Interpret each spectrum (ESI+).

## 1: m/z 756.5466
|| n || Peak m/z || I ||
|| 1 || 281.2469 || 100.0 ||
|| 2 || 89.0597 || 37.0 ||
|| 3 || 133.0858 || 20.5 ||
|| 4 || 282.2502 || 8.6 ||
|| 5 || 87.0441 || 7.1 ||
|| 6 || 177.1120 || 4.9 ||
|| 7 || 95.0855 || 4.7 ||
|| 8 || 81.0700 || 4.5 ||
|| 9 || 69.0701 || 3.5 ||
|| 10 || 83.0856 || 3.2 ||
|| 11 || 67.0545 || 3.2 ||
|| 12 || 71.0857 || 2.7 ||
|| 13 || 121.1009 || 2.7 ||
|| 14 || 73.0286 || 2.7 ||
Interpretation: Likely formula C38H74O13 ([M+NH4]+, ion C38H78NO13+). Observed at 441 s.
Possible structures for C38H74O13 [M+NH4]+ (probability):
  CCCCCCC=CCCCCCCCC(=O)OCCOCCOCCOCCOCCOCCOCCOCCOCCOCCOCCO (in silico): 10%
  CCCCCCC(O)CC=CCCCCCCCC(=O)OCCOCCOCCOCCOCCOCCOCCOCCOCCOCCO (in silico): 3%
  something else: 87%
Assigned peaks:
  81.0700 C6H9+
  87.0441 C4H7O2+
  89.0597 C4H9O2+
  95.0855 C7H11+
  177.1120 C8H17O4+
  281.2469 C18H33O2+

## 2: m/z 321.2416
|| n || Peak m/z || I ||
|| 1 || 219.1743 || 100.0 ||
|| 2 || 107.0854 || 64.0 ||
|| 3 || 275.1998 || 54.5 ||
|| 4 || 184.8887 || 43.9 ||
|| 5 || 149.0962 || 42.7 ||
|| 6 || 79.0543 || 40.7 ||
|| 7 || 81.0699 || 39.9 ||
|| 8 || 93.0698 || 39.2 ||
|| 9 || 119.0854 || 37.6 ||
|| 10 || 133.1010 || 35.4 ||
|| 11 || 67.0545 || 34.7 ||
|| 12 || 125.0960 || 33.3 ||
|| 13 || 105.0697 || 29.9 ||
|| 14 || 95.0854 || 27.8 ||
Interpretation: The ion is C20H33O3+. Observed at 438 s.
Assigned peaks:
  67.0545 C5H7+
  79.0543 C6H7+
  81.0699 C6H9+
  93.0698 C7H9+
  95.0854 C7H11+
  105.0697 C8H9+
  107.0854 C8H11+
  119.0854 C9H11+
  125.0960 C8H13O+
  149.0962 C10H13O+
  219.1743 C15H23O+
  275.1998 C18H27O2+ (loss of C2H6O)

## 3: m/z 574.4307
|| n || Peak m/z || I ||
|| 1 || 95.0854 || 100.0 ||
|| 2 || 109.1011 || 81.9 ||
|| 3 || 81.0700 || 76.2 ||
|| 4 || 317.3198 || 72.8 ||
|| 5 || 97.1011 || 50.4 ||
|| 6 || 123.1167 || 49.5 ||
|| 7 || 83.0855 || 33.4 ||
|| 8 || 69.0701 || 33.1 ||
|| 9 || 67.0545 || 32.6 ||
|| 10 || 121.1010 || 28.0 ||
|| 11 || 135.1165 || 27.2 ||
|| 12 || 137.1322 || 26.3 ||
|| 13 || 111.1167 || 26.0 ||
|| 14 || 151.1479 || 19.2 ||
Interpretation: Likely formula C31H56O8 ([M+NH4]+, ion C31H60NO8+). Observed at 510 s.
Assigned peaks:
  67.0545 C5H7+
  69.0701 C5H9+
  81.0700 C6H9+
  83.0855 C6H11+
  95.0854 C7H11+
  97.1011 C7H13+
  109.1011 C8H13+
  111.1167 C8H15+
  121.1010 C9H13+
  123.1167 C9H15+
  135.1165 C10H15+
  137.1322 C10H17+
  151.1479 C11H19+
  317.3198 C23H41+

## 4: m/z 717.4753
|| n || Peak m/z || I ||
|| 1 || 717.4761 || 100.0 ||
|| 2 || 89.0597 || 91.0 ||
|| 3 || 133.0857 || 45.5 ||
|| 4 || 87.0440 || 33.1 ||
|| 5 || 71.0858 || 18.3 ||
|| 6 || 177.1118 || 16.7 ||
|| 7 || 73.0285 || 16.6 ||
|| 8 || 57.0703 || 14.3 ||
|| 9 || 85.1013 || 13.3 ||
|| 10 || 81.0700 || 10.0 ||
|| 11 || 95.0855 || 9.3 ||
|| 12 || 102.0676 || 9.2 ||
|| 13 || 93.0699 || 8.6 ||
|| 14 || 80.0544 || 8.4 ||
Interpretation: Likely formula C36H70O12 ([M+Na]+, ion C36H70NaO12+). Class: Fatty Acyls. Another ion of the same compound would help confirm this. Observed at 442 s.
Assigned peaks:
  57.0703 C4H9+
  71.0858 C5H11+
  73.0285 C3H5O2+
  81.0700 C6H9+
  85.1013 C6H13+
  87.0440 C4H7O2+
  89.0597 C4H9O2+
  93.0699 C7H9+
  95.0855 C7H11+
  177.1118 C8H17O4+
  717.4761 C36H70NaO12+ (precursor)

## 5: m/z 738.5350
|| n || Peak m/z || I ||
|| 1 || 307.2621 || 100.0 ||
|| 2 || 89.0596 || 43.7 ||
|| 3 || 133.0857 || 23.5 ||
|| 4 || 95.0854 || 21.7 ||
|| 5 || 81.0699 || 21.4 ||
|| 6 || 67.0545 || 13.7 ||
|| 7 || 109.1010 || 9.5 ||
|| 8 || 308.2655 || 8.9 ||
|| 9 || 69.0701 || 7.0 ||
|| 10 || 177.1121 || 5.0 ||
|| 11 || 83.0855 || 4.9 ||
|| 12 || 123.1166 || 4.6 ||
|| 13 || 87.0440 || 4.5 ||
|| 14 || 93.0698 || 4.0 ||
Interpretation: The ion is C36H77NNaO12+. Another ion of the same compound would help confirm this. Observed at 452 s.
Assigned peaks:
  67.0545 C5H7+
  69.0701 C5H9+
  81.0699 C6H9+
  83.0855 C6H11+
  87.0440 C4H7O2+
  89.0596 C4H9O2+
  93.0698 C7H9+
  95.0854 C7H11+
  109.1010 C8H13+
  123.1166 C9H15+
  177.1121 C8H17O4+
  307.2621 C20H35O2+

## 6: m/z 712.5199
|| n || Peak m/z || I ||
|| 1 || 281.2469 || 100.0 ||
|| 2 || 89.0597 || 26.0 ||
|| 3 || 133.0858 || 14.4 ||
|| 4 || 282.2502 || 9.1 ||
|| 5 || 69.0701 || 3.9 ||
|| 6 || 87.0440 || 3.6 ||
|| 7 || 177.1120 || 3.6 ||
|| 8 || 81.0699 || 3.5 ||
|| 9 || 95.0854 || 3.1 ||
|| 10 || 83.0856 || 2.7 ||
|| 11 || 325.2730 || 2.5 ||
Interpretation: Likely formula C36H70O12 ([M+NH4]+, ion C36H74NO12+). Class: Fatty Acyls. Observed at 441 s.
Possible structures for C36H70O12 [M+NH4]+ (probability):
  CCCCCCC(O)CC=CCCCCCCCC(=O)OCCOCCOCCOCCOCCOCCOCCOCCOCCO (in silico): 7%
  CCCCCCC=CCCCCCCCC(=O)OCCOCCOCCOCCOCCOCCOCCOCCOCCOCCO (in silico): 3%
  something else: 90%
Assigned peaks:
  89.0597 C4H9O2+
  281.2469 C18H33O2+

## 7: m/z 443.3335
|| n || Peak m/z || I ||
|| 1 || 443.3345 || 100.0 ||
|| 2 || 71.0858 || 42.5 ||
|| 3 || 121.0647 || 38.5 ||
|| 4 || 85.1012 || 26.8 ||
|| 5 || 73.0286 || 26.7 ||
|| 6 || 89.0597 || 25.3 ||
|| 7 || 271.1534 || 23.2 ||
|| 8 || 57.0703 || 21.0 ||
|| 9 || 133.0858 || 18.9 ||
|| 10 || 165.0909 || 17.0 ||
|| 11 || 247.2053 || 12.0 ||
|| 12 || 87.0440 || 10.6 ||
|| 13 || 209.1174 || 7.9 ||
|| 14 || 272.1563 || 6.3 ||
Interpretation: Likely formula C23H48O6 ([M+Na]+, ion C23H48NaO6+). Class: Organooxygen compounds. Another ion of the same compound would help confirm this. Observed at 439 s.
Assigned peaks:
  57.0703 C4H9+
  71.0858 C5H11+
  73.0286 C3H5O2+
  85.1012 C6H13+
  87.0440 C4H7O2+
  121.0647 C8H9O+
  165.0909 C10H13O2+
  443.3345 C23H48NaO6+ (precursor)

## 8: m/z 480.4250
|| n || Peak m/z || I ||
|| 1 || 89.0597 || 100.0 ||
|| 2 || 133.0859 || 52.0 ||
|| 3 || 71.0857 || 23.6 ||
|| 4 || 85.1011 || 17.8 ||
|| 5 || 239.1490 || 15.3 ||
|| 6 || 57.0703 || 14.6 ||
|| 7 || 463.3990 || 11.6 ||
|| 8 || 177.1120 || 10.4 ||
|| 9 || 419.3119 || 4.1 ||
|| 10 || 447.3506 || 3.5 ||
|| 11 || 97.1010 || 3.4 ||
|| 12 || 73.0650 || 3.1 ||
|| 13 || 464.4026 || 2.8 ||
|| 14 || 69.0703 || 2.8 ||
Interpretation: Likely formula C26H54O6 ([M+NH4]+, ion C26H58NO6+). Class: Organooxygen compounds. Observed at 502 s.
Possible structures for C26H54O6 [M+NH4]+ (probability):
  2-[2-[2-[2-(2-hexadecoxyethoxy)ethoxy]ethoxy]ethoxy]ethanol, CCCCCCCCCCCCCCCCOCCOCCOCCOCCOCCO: 48%
  something else: 52%
Assigned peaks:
  57.0703 C4H9+
  71.0857 C5H11+
  85.1011 C6H13+
  239.1490 C10H23O6+
  463.3990 C26H55O6+ (loss of NH3)

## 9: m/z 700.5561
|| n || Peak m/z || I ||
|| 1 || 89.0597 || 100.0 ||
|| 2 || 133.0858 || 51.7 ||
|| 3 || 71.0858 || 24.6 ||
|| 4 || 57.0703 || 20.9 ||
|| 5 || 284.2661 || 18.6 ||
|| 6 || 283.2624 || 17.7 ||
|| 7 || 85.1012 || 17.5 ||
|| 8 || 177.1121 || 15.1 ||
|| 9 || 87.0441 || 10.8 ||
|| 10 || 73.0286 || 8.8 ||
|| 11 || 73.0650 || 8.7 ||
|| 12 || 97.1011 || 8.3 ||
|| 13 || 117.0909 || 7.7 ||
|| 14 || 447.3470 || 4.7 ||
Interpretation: Likely formula C36H74O11 ([M+NH4]+, ion C36H78NO11+). Class: Organooxygen compounds. Observed at 493 s.
Possible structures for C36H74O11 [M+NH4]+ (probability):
  CCCCCCCCCCCCCCCCOCCOCCOCCOCCOCCOCCOCCOCCOCCOCCO: 51%
  something else: 49%
Assigned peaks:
  57.0703 C4H9+
  71.0858 C5H11+
  73.0286 C3H5O2+
  73.0650 C4H9O+
  85.1012 C6H13+
  87.0441 C4H7O2+
  89.0597 C4H9O2+
  97.1011 C7H13+
  117.0909 C6H13O2+
  177.1121 C8H17O4+
  283.2624 C18H35O2+

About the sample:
Source: Homo sapiens
MS platform: Q Exactive
Study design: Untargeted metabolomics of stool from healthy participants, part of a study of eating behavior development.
Run details: material: stool; extract: ethanol-water (9:1); method: C18 RP-UHPLC, Q Exactive, positive mode; clinical group: healthy
Title: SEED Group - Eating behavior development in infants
